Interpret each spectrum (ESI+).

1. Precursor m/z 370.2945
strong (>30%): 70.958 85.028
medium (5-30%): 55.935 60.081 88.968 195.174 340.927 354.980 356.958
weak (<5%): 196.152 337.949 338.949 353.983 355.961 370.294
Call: Ion formula C21H40NO4+; adduct and structure open.
Peak assignments: 60.081 C3H10N+; 85.028 C4H5O2+; 195.174 C13H23O+; 370.294 C21H40NO4+ precursor

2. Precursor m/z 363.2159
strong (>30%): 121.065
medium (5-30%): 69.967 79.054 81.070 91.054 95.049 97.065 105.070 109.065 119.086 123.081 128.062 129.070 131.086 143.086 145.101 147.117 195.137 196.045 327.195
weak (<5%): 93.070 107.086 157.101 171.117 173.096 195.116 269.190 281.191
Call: C21H30O5, [M+H]+: Hydrocortisone or an isomer (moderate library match). CC12CCC(=O)C=C1CCC1C2C(O)CC2(C)C1CCC2(O)C(=O)CO. (Lipids and lipid-like molecules > Steroids and steroid derivatives).
Peak assignments: 79.054 C6H7+; 81.070 C6H9+; 91.054 C7H7+; 93.070 C7H9+; 95.049 C6H7O+; 97.065 C6H9O+; 105.070 C8H9+; 107.086 C8H11+; 109.065 C7H9O+; 119.086 C9H11+; 121.065 C8H9O+; 123.081 C8H11O+; 129.070 C10H9+; 131.086 C10H11+; 143.086 C11H11+; 145.101 C11H13+; 147.117 C11H15+; 157.101 C12H13+; 171.117 C13H15+; 173.096 C12H13O+; 195.116 C15H15+

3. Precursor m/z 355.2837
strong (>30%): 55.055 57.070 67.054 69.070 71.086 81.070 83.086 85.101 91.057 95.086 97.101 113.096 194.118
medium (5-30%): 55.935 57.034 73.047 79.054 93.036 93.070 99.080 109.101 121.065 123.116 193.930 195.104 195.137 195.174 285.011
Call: Ion formula C21H39O4+; adduct and structure open.
Peak assignments: 55.055 C4H7+; 57.034 C3H5O+; 57.070 C4H9+; 67.054 C5H7+; 69.070 C5H9+; 71.086 C5H11+; 79.054 C6H7+; 81.070 C6H9+; 83.086 C6H11+; 85.101 C6H13+; 93.070 C7H9+; 95.086 C7H11+; 97.101 C7H13+; 99.080 C6H11O+; 109.101 C8H13+; 113.096 C7H13O+; 121.065 C8H9O+; 123.116 C9H15+; 195.137 C12H19O2+; 195.174 C13H23O+

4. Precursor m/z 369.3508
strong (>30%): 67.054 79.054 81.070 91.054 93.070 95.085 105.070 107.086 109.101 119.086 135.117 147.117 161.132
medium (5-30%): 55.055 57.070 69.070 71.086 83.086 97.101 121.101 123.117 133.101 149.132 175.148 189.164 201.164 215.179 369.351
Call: Ion formula C27H45+; adduct and structure open. Class: Steroids and steroid derivatives.
Peak assignments: 55.055 C4H7+; 57.070 C4H9+; 67.054 C5H7+; 69.070 C5H9+; 71.086 C5H11+; 79.054 C6H7+; 81.070 C6H9+; 83.086 C6H11+; 91.054 C7H7+; 93.070 C7H9+; 95.085 C7H11+; 97.101 C7H13+; 105.070 C8H9+; 107.086 C8H11+; 109.101 C8H13+; 119.086 C9H11+; 121.101 C9H13+; 123.117 C9H15+; 133.101 C10H13+; 135.117 C10H15+; 147.117 C11H15+; 149.132 C11H17+; 161.132 C12H17+; 175.148 C13H19+; 189.164 C14H21+; 201.164 C15H21+; 215.179 C16H23+; 369.351 C27H45+ precursor

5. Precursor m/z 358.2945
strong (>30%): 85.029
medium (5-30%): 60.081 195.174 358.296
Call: Fragments are those of a acylcarnitine. Mass fits CAR 13:0, C20H39NO4, as [M+H]+.
Peak assignments: 60.081 C3H10N+; 85.029 C4H5O2+; 195.174 C13H23O+; 358.296 C20H40NO4+ precursor

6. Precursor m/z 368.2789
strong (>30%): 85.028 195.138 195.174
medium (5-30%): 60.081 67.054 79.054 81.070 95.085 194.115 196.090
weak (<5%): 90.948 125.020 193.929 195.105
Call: Ion formula C21H38NO4+; adduct and structure open. Class: Fatty Acyls.
Peak assignments: 60.081 C3H10N+; 67.054 C5H7+; 79.054 C6H7+; 81.070 C6H9+; 85.028 C4H5O2+; 95.085 C7H11+; 195.138 C12H19O2+; 195.174 C13H23O+

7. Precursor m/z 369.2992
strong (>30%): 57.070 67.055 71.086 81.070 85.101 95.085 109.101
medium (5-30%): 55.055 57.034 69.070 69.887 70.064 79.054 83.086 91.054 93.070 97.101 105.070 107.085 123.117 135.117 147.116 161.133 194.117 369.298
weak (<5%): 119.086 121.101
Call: Likely formula C22H40O4 ([M+H]+, ion C22H41O4+).
Peak assignments: 55.055 C4H7+; 57.034 C3H5O+; 57.070 C4H9+; 67.055 C5H7+; 69.070 C5H9+; 71.086 C5H11+; 79.054 C6H7+; 81.070 C6H9+; 83.086 C6H11+; 85.101 C6H13+; 91.054 C7H7+; 93.070 C7H9+; 95.085 C7H11+; 97.101 C7H13+; 105.070 C8H9+; 107.085 C8H11+; 109.101 C8H13+; 119.086 C9H11+; 121.101 C9H13+; 123.117 C9H15+; 135.117 C10H15+; 147.116 C11H15+; 369.298 C22H41O4+ precursor
Ranked candidates for C22H40O4 [M+H]+: [(3S)-2-oxooxolan-3-yl] octadecanoate, CCCCCCCCCCCCCCCCCC(=O)OC1CCOC1=O 27%; other 73%

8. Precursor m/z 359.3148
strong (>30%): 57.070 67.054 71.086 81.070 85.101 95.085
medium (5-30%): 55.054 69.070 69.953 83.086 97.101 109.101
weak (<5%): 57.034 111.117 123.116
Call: Lipid MG 18:0 (C21H42O4, [M+H]+), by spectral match. Compound class: monoacylglycerol.
Peak assignments: 55.054 C4H7+; 57.034 C3H5O+; 57.070 C4H9+; 67.054 C5H7+; 69.070 C5H9+; 71.086 C5H11+; 81.070 C6H9+; 83.086 C6H11+; 85.101 C6H13+; 95.085 C7H11+; 97.101 C7H13+; 109.101 C8H13+; 111.117 C8H15+; 123.116 C9H15+
